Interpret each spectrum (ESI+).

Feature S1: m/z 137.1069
strong (>30%): 80.0506 [C5H6N+ loss of C3H7N] 137.1071 [C8H13N2+ (precursor)]
medium (5-30%): 53.0415 55.0573 69.0716 81.0595 96.0813 [C6H10N+ loss of C2H3N] 121.0757 [C7H9N2+ loss of CH4] 122.0837 [C7H10N2+•] 135.0903
What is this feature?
2,3,5,6-Tetramethylpyrazine, C8H12N2, [M+H]+, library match (level 2). SMILES Cc1nc(C)c(C)nc1C. Eluted at 3.7 min.

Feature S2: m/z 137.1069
strong (>30%): 55.0569 80.0505 [C5H6N+ loss of C3H7N] 137.1061 [C8H13N2+ (precursor)]
medium (5-30%): 53.0417 69.0713 94.0654 [C6H8N+ loss of C2H5N] 96.0798 [C6H10N+ loss of C2H3N] 121.0758 [C7H9N2+ loss of CH4] 122.0827 135.0910
What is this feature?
The ion is C8H13N2+. (p = 1.00). Eluted at 3.7 min.

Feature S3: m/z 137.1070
strong (>30%): 53.0420 55.0567 80.0505 [C5H6N+ loss of C3H7N] 137.1058 [C8H13N2+ (precursor)]
medium (5-30%): 69.0707 [C5H9+ loss of C3H4N2] 94.0654 [C6H8N+ loss of C2H5N] 96.0797 [C6H10N+ loss of C2H3N] 121.0752 [C7H9N2+ loss of CH4] 122.0823 135.0911
Annotation?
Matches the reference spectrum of 2,3,5,6-Tetramethylpyrazine. Formula C8H12N2, ion [M+H]+, structure Cc1nc(C)c(C)nc1C. Eluted at 3.8 min.

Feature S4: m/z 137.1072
strong (>30%): 53.0418 55.0565 80.0503 [C5H6N+ loss of C3H7N] 137.1055
medium (5-30%): 81.0574 94.0647 [C6H8N+ loss of C2H5N] 96.0796 121.0748 122.0822 135.0908
Identity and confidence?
Putatively 2,3,5,6-Tetramethylpyrazine (C8H12N2, [M+H]+): Cc1nc(C)c(C)nc1C. Eluted at 3.8 min.

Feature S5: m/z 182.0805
strong (>30%): 94.0278 [C5H4NO+ loss of C4H8O2] 112.0397 [C5H6NO2+ loss of C4H6O]
medium (5-30%): 66.0336 [C4H4N+] 91.0558 108.0801 [C7H10N+ loss of C2H2O3] 136.0735 182.0766
weak (<5%): 54.0057 67.0188 [C4H3O+] 67.0583
Identity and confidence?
The ion is C9H12NO3+. (p = 0.99). Eluted at 3.8 min.

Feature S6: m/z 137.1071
strong (>30%): 137.1064 [C8H13N2+ (precursor)]
medium (5-30%): 53.0414 55.0565 80.0500 [C5H6N+ loss of C3H7N] 94.0635 96.0789 121.0744 122.0821 135.0893
weak (<5%): 69.0691 [C5H9+ loss of C3H4N2]
Identity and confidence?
[M+H]+ of 2,3,5,6-Tetramethylpyrazine (C8H12N2); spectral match. Cc1nc(C)c(C)nc1C. Eluted at 3.8 min.

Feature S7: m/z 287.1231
strong (>30%): 84.0812 [C5H10N+] 130.0857 [C6H12NO2+] 241.1171 [C11H17N2O4+ loss of CH2O2]
medium (5-30%): 55.0568 70.0664 84.0452 [C4H6NO+] 138.0923 [C8H12NO+] 144.1015 [C7H14NO2+] 185.1249 269.1118 [C12H17N2O5+ loss of H2O]
Identity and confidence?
C12H19N2O6+; most likely C12H18N2O6 as [M+H]+. No structure assigned. (p = 0.73). Eluted at 3.9 min.

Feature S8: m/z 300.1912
strong (>30%): 70.0663 [C4H8N+] 86.0967 [C5H12N+] 116.0696 [C5H10NO2+] 157.1346 [C8H17N2O+]
medium (5-30%): 131.0501 [C9H7O+] 150.0539 166.0492 185.1295 [C9H17N2O2+] 228.0845 282.1466
Annotation?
C14H26N3O4+; most likely C14H25N3O4 as [M+H]+. No structure assigned. Class: Carboxylic acids and derivatives. (p = 0.94). Eluted at 4.1 min.
Possible structures for C14H25N3O4 [M+H]+ (probability): Ala-Ile-Pro, CCC(C)C(NC(=O)C(C)N)C(=O)N1CCCC1C(=O)O (11%); Ala-Leu-Pro, CC(C)CC(NC(=O)C(C)N)C(=O)N1CCCC1C(=O)O (9%); none of these (80%)

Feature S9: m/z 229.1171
strong (>30%): 86.0969 [C5H12N+] 98.0971 [C6H12N+] 127.1225 [C7H15N2+] 155.1190 [C8H15N2O+ loss of C2H2O3]
medium (5-30%): 60.0455 [C2H6NO+] 77.0406 88.0417 106.0728 116.0660 211.0843 [C10H13NO4+•]
Annotation?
C10H17N2O4+; most likely C10H16N2O4 as [M+H]+. No structure assigned. (p = 0.92). Eluted at 4.1 min.

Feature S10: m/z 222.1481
strong (>30%): 103.0552 [C8H7+] 131.0498 145.0654 [C10H9O+ loss of C3H11NO] 149.0605 [C9H9O2+ loss of C4H11N] 205.1218 [C13H17O2+ loss of NH3]
medium (5-30%): 77.0403 115.0541 [C9H7+] 117.0712 137.0588 [C8H9O2+ loss of C5H11N] 163.0751 [C10H11O2+ loss of C3H9N]
What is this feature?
The ion is C13H20NO2+. (p = 1.00). Eluted at 4.1 min.

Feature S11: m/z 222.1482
strong (>30%): 103.0550 [C8H7+] 131.0495 149.0598 [C9H9O2+ loss of C4H11N] 205.1231 [C13H17O2+ loss of NH3]
medium (5-30%): 77.0404 115.0543 [C9H7+] 117.0709 [C9H9+] 145.0652 [C10H9O+ loss of C3H11NO] 163.0741 222.1485 [C13H20NO2+ (precursor)]
Identity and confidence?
The ion is C13H20NO2+. Class: Tetrahydroisoquinolines. (p = 1.00). Eluted at 4.1 min.

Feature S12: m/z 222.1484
strong (>30%): 103.0542 [C8H7+] 131.0488 145.0643 [C10H9O+ loss of C3H11NO] 149.0594 [C9H9O2+ loss of C4H11N] 205.1231 [C13H17O2+ loss of NH3]
medium (5-30%): 77.0402 115.0540 [C9H7+] 117.0711 [C9H9+] 163.0745 [C10H11O2+ loss of C3H9N] 222.1492 [C13H20NO2+ (precursor)]
What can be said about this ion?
The ion is C13H20NO2+. (p = 1.00). Eluted at 4.2 min.

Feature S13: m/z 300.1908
strong (>30%): 70.0665 86.0970 [C5H12N+] 116.0700 [C5H10NO2+] 157.1326 [C8H17N2O+]
medium (5-30%): 141.1013 [C7H13N2O+] 159.0465 185.1280 [C9H17N2O2+] 211.0940 282.1410 283.1723
What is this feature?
C14H26N3O4+; most likely C14H25N3O4 as [M+H]+. No structure assigned. (p = 0.96). Eluted at 4.2 min.
Possible structures for C14H25N3O4 [M+H]+ (probability): Ala-Ile-Pro, CCC(C)C(NC(=O)C(C)N)C(=O)N1CCCC1C(=O)O (11%); Ala-Leu-Pro, CC(C)CC(NC(=O)C(C)N)C(=O)N1CCCC1C(=O)O (9%); none of these (80%)

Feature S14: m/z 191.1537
strong (>30%): 149.1065 [C9H13N2+ loss of C3H6] 191.1534 [C12H19N2+ (precursor)]
medium (5-30%): 108.0735 109.0760 [C6H9N2+ loss of C6H10] 121.0764 [C7H9N2+ loss of C5H10] 135.0914 [C8H11N2+ loss of C4H8] 147.0908 [C9H11N2+ loss of C3H8] 150.1146 [C9H14N2+•] 161.1068 [C10H13N2+ loss of C2H6] 163.1222 [C10H15N2+ loss of C2H4]
Which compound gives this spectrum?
The ion is C12H19N2+. (p = 0.99). Eluted at 4.3 min.

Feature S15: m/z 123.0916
strong (>30%): 123.0894
medium (5-30%): 53.0419 54.0371 55.0561 66.0338 [C4H4N+ loss of C3H7N] 67.0427 80.0512 82.0642 [C5H8N+ loss of C2H3N] 107.0594 [C6H7N2+ loss of CH4] 121.0762
Annotation?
C7H10N2, seen as [M+H]+. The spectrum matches 2,3,5-Trimethylpyrazine, Cc1cnc(C)c(C)n1 (MSI level 2). Eluted at 4.4 min.

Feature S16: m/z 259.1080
strong (>30%): 181.0748 [C9H11NO3+•] 182.0824 [C9H12NO3+ loss of C5H3N] 195.0900 [C10H13NO3+•] 197.0699 [C12H9N2O+ loss of C2H6O2] 211.0878 [C13H11N2O+ loss of CH4O2] 259.1084 [C14H15N2O3+ (precursor)]
medium (5-30%): 167.0607 [C11H7N2+ loss of C3H8O3] 169.0735 [C8H11NO3+•] 198.0777 [C12H10N2O+•] 241.0999
Best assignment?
C14H15N2O3+; most likely C14H14N2O3 as [M+H]+. No structure assigned. (p = 0.97). Eluted at 4.4 min.
Possible structures for C14H14N2O3 [M+H]+ (probability): OCC(O)C(O)c1nccc2c1[nH]c1ccccc12 (in silico) (16%); OC(O)C(O)Cc1nccc2c1[nH]c1ccccc12 (in silico) (3%); none of these (81%)

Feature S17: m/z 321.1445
strong (>30%): 143.0711 [C7H11O3+] 144.0788 168.0793 [C9H12O3+•] 188.0710 [C11H10NO2+]
medium (5-30%): 156.0809 [C11H10N+] 158.0955 [C11H12N+] 162.0534 167.0728 [C12H9N+•] 194.0985 321.1455 [C16H21N2O5+ (precursor)]
Identity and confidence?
C16H21N2O5+; most likely C16H20N2O5 as [M+H]+. No structure assigned. (p = 0.92). Eluted at 4.4 min.

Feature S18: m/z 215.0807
strong (>30%): 169.0757 [C11H9N2+ loss of CH2O2]
medium (5-30%): 115.0538 [C9H7+] 140.0500 [C10H6N+ loss of C2H5NO2] 142.0629 168.0721 215.0816 [C12H11N2O2+ (precursor)]
weak (<5%): 141.0564
Which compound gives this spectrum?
C12H11N2O2+; most likely C12H10N2O2 as [M+H]+. No structure assigned. (p = 1.00). Eluted at 4.5 min.

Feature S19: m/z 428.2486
strong (>30%): 183.0737 200.0998 313.1902
medium (5-30%): 86.0960 [C5H12N+] 89.0736 116.0692 166.0473 172.1020 232.1352 410.1337
What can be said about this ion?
C19H34N5O6+; most likely C19H33N5O6 as [M+H]+. No structure assigned. (p = 0.94). Eluted at 4.6 min.
Possible structures for C19H33N5O6 [M+H]+ (probability): CC(C)CC(NC(=O)C(CCC(N)=O)NC(=O)C(C)N)C(=O)N1CCCC1C(=O)O (in silico) (6%); CCC(C)C(NC(=O)C(CCC(N)=O)NC(=O)C(C)N)C(=O)N1CCCC1C(=O)O (in silico) (6%); none of these (88%)

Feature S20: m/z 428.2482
strong (>30%): 166.0465 [C3H8N3O5+] 183.0769 [C8H11N2O3+] 200.1020 [C8H14N3O3+] 229.1540 [C11H21N2O3+] 313.1902
medium (5-30%): 70.0704 84.0469 89.0715 [C3H9N2O+] 116.0705 [C5H10NO2+] 155.0832
Which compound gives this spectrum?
C19H34N5O6+; most likely C19H33N5O6 as [M+H]+. No structure assigned. (p = 0.98). Eluted at 4.6 min.
Possible structures for C19H33N5O6 [M+H]+ (probability): CC(C)CC(NC(=O)C(CCC(N)=O)NC(=O)C(C)N)C(=O)N1CCCC1C(=O)O (in silico) (6%); CCC(C)C(NC(=O)C(CCC(N)=O)NC(=O)C(C)N)C(=O)N1CCCC1C(=O)O (in silico) (6%); none of these (88%)

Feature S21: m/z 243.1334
strong (>30%): 84.0454 [C4H6NO+] 86.0970 [C5H12N+] 197.1272 [C10H17N2O2+ loss of CH2O2]
medium (5-30%): 56.0533 129.0658 [C5H9N2O2+] 141.0656 152.1063 [C9H14NO+ loss of C2H5NO3] 225.1203
weak (<5%): 141.1011 169.1324 [C9H17N2O+ loss of C2H2O3]
Annotation?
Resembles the [M+H]+ spectrum of Pyroglutamylvaline (CC(C)C(NC(=O)C1CCC(=O)N1)C(=O)O, m/z 229.1183); the precursor differs by +CH2. Likely C11H18N2O4, observed as [M+H]+. The link is tentative. Eluted at 4.7 min.

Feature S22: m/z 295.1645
strong (>30%): 91.0554 [C7H7+] 136.0751 [C8H10NO+]
medium (5-30%): 86.0971 [C5H12N+] 119.0498 [C8H7O+]
weak (<5%): 65.0407 107.0486 [C7H7O+] 118.0648 120.0794 182.0789
Which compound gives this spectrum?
[M+H]+ of C15H22N2O4: H-Tyr-Leu-OH, CC(C)CC(NC(=O)C(N)Cc1ccc(O)cc1)C(=O)O, or an isomer much like it. (p = 0.93). Eluted at 4.7 min.
Possible structures for C15H22N2O4 [M+H]+ (probability): H-Tyr-Leu-OH, CC(C)CC(NC(=O)C(N)Cc1ccc(O)cc1)C(=O)O (20%); H-Tyr-Ile-OH, CCC(C)C(NC(=O)C(N)Cc1ccc(O)cc1)C(=O)O (9%); none of these (71%)

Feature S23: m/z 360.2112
strong (>30%): 144.1017 [C7H14NO2+]
medium (5-30%): 86.0980 215.1381 [C10H19N2O3+] 257.1859 [C13H25N2O3+]
weak (<5%): 70.0656 [C4H8N+] 72.0861 88.0389 98.0984 204.0603 [C6H10N3O5+] 285.1822 [C14H25N2O4+ loss of C2H5NO2]
What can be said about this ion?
C16H30N3O6+; most likely C16H29N3O6 as [M+H]+. No structure assigned. (p = 0.95). Eluted at 4.7 min.

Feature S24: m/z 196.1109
strong (>30%): 168.0800 [C12H10N+ loss of C2H4] 196.1118 [C14H14N+ (precursor)]
medium (5-30%): 115.0547 [C9H7+ loss of C5H7N] 127.0539 [C10H7+ loss of C4H7N] 128.0625 [C10H8+•] 141.0700 [C11H9+ loss of C3H5N] 153.0570 [C11H7N+•] 154.0650 [C11H8N+ loss of C3H6] 167.0737 [C12H9N+•] 194.0966
Identity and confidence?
The ion is C14H14N+. (p = 1.00). Eluted at 4.9 min.

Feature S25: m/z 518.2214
strong (>30%): 136.0748 279.1356 [C14H19N2O4+] 375.1641 403.1594 [C19H23N4O6+]
medium (5-30%): 70.0671 84.0460 116.0713 [C5H10NO2+] 129.0660 [C5H9N2O2+] 240.0918 [C19H12+•] 500.1735
Which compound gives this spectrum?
C24H32N5O8+; most likely C24H31N5O8 as [M+H]+. No structure assigned. (p = 0.96). Eluted at 4.9 min.
Possible structures for C24H31N5O8 [M+H]+ (probability): NC(=O)CCC(NC(=O)C1CCC(=O)N1)C(=O)NC(Cc1ccc(O)cc1)C(=O)N1CCCC1C(=O)O (in silico) (14%); none of these (86%)

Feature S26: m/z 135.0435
strong (>30%): 51.0257 77.0387 [C6H5+ loss of C2H2O2]
medium (5-30%): 50.0177 53.0413 79.0538 [C6H7+ loss of C2O2]
weak (<5%): 65.0390 78.0496
Best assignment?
The ion is C8H7O2+. (p = 0.98). Eluted at 5.0 min.

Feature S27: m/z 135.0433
strong (>30%): 51.0255 77.0384 [C6H5+ loss of C2H2O2]
medium (5-30%): 50.0187 79.0530
weak (<5%): 53.0419 91.0511
What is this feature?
The ion is C8H7O2+. (p = 0.98). Eluted at 5.0 min.

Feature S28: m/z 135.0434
strong (>30%): 51.0254 77.0385 [C6H5+ loss of C2H2O2]
medium (5-30%): 50.0187 53.0414 65.0407 78.0462 79.0527
weak (<5%): 63.0295 75.0290 92.0490
Which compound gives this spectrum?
The ion is C8H7O2+. (p = 0.98). Eluted at 5.1 min.

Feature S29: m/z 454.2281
strong (>30%): 116.0698 [C5H10NO2+] 213.1218 [C8H15N5O2+•] 240.0975 [C10H14N3O4+] 311.1690 339.1700
medium (5-30%): 72.0815 [C4H10N+] 84.0454 [C4H6NO+] 129.0647 212.1054 215.1387 [C10H19N2O3+]
Which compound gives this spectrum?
C20H32N5O7+; most likely C20H31N5O7 as [M+H]+. No structure assigned. (p = 0.96). Eluted at 5.1 min.
Possible structures for C20H31N5O7 [M+H]+ (probability): CC(C)C(NC(=O)C(CCC(N)=O)NC(=O)C1CCC(=O)N1)C(=O)N1CCCC1C(=O)O (in silico) (17%); none of these (83%)

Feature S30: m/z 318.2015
strong (>30%): 159.1126 [C7H15N2O2+]
medium (5-30%): 60.0483 72.0818 [C4H10N+] 86.0975 [C5H12N+] 87.0558 [C3H7N2O+] 114.0916 [C6H12NO+] 132.1010 [C6H14NO2+] 143.1179 [C7H15N2O+] 187.1108
weak (<5%): 55.0592
What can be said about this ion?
C14H28N3O5+; most likely C14H27N3O5 as [M+H]+. No structure assigned. (p = 0.98). Eluted at 5.1 min.
Possible structures for C14H27N3O5 [M+H]+ (probability): Ser-Val-Leu, CC(C)CC(NC(=O)C(NC(=O)C(N)CO)C(C)C)C(=O)O (7%); Ser-Val-Ile, CCC(C)C(NC(=O)C(NC(=O)C(N)CO)C(C)C)C(=O)O (7%); none of these (86%)

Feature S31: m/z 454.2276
strong (>30%): 116.0706 [C5H10NO2+] 240.0983 [C10H14N3O4+] 311.1700 [C14H23N4O4+] 339.1661 [C15H23N4O5+]
medium (5-30%): 70.0680 72.0826 84.0465 129.0642 212.1032 [C9H14N3O3+] 215.1357
Annotation?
C20H32N5O7+; most likely C20H31N5O7 as [M+H]+. No structure assigned. Class: Polypeptides. (p = 0.97). Eluted at 5.1 min.
Possible structures for C20H31N5O7 [M+H]+ (probability): CC(C)C(NC(=O)C(CCC(N)=O)NC(=O)C1CCC(=O)N1)C(=O)N1CCCC1C(=O)O (in silico) (17%); none of these (83%)

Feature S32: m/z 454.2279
strong (>30%): 116.0694 240.0973 [C10H14N3O4+] 311.1679 339.1641
medium (5-30%): 70.0682 72.0835 84.0456 129.0670 [C5H9N2O2+] 212.1018 [C9H14N3O3+] 215.1410 [C13H17N3+•]
What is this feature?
C20H32N5O7+; most likely C20H31N5O7 as [M+H]+. No structure assigned. (p = 0.98). Eluted at 5.2 min.
Possible structures for C20H31N5O7 [M+H]+ (probability): CC(C)C(NC(=O)C(CCC(N)=O)NC(=O)C1CCC(=O)N1)C(=O)N1CCCC1C(=O)O (in silico) (17%); none of these (83%)

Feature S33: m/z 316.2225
strong (>30%): 86.0974 [C5H12N+] 199.1787
medium (5-30%): 130.0874 [C6H12NO2+] 141.0712 173.1288 [C8H17N2O2+] 203.1297 203.1404 [C9H19N2O3+] 227.1691 240.1063 270.1006
What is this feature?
C15H30N3O4+; most likely C15H29N3O4 as [M+H]+. No structure assigned. (p = 0.94). Eluted at 5.3 min.
Possible structures for C15H29N3O4 [M+H]+ (probability): Ile-Ile-Ala, CCC(C)C(N)C(=O)NC(C(=O)NC(C)C(=O)O)C(C)CC (6%); Leu-Leu-Ala, CC(C)CC(N)C(=O)NC(CC(C)C)C(=O)NC(C)C(=O)O (6%); Ile-Leu-Ala, CCC(C)C(N)C(=O)NC(CC(C)C)C(=O)NC(C)C(=O)O (6%); Leu-Ile-Ala, CCC(C)C(NC(=O)C(N)CC(C)C)C(=O)NC(C)C(=O)O (5%); none of these (77%)

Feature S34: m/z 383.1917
strong (>30%): 70.0666 84.0452 [C4H6NO+] 129.0658 [C5H9N2O2+] 144.1013 [C7H14NO2+]
medium (5-30%): 167.0810 [C8H11N2O2+] 181.0954 195.0748 212.1011 240.0954 255.1338 [C12H19N2O4+]
Annotation?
C17H27N4O6+; most likely C17H26N4O6 as [M+H]+. No structure assigned. Class: Carboxylic acids and derivatives. (p = 0.96). Eluted at 5.3 min.
Possible structures for C17H26N4O6 [M+H]+ (probability): CCOC(=O)C1CCCN1C(=O)C(CCC(N)=O)NC(=O)C1CCC(=O)N1 (in silico) (21%); none of these (79%)

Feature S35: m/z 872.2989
strong (>30%): 177.0535 [C10H9O3+] 309.0974 [C15H17O7+] 441.1386 [C20H25O11+]
medium (5-30%): 291.0927 [C8H19O11+] 405.1115 [C27H17O4+] 490.1889 490.2473 573.1797 [C25H33O15+]
weak (<5%): 837.2260 872.2994 [C35H54NO24+ (precursor)]
What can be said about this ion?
C35H54NO24+; most likely C35H50O24 as [M+NH4]+. No structure assigned. (p = 0.93). Eluted at 5.3 min.

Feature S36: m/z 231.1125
strong (>30%): 130.0659 [C9H8N+ indolylmethyl (quinolinium)] 143.0730 [C10H9N+•] 156.0811 [C11H10N+ loss of C2H5NO2] 158.0964 [C11H12N+ loss of C2H3NO2] 167.0731 [C12H9N+•] 168.0810 [C12H10N+ loss of CH5NO2]
medium (5-30%): 128.0525 142.0658 [C10H8N+ loss of C3H7NO2] 154.0657 [C11H8N+ loss of C2H7NO2] 157.0890 [C11H11N+•]
What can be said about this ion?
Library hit: Tetrahydroharman-3-carboxylic acid; C13H14N2O2; [M+H]+; CC1NC(C(=O)O)Cc2c1[nH]c1ccccc21. Eluted at 5.5 min.

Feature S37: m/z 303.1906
strong (>30%): 144.1013 [C7H14NO2+]
medium (5-30%): 69.0718 76.0404 [C2H6NO2+] 98.0972 [C6H12N+]
weak (<5%): 56.0510 70.0654 86.0965 144.0759 159.0974
Best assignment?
C14H27N2O5+; most likely C14H26N2O5 as [M+H]+. No structure assigned. (p = 0.93). Eluted at 5.5 min.

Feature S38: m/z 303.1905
strong (>30%): 144.1021 [C7H14NO2+]
medium (5-30%): 69.0720 76.0416 86.0976 [C5H12N+] 98.0975 [C6H12N+]
weak (<5%): 56.0539 70.0671 128.1079 130.0562 148.0603
What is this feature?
C14H27N2O5+; most likely C14H26N2O5 as [M+H]+. No structure assigned. Class: Carboxylic acids and derivatives. (p = 0.93). Eluted at 5.6 min.

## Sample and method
Source given for the study: vinegar
MS platform: Agilent 5977B,  TripleTOF5600
Material: commercial vinegar
Data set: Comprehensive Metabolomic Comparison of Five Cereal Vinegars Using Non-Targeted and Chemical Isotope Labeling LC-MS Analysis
